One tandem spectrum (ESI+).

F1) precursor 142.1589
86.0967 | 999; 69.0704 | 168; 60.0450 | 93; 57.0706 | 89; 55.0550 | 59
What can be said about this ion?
Composition C9H20N+; not identified further. Confidence 1.00. It comes off at 12 s.
Peak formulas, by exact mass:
- 86.0967: C5H12N+ (C4H8 lost)
- 69.0704: C5H9+ (C4H11N lost)
- 57.0706: C4H9+ (C5H11N lost)
- 55.0550: C4H7+ (C5H13N lost)

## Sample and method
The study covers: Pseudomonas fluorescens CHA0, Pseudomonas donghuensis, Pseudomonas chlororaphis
Acquired on: Q Exactive HF
Preparation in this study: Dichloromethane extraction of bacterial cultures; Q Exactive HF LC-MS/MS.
Extract: dichloromethane
Title: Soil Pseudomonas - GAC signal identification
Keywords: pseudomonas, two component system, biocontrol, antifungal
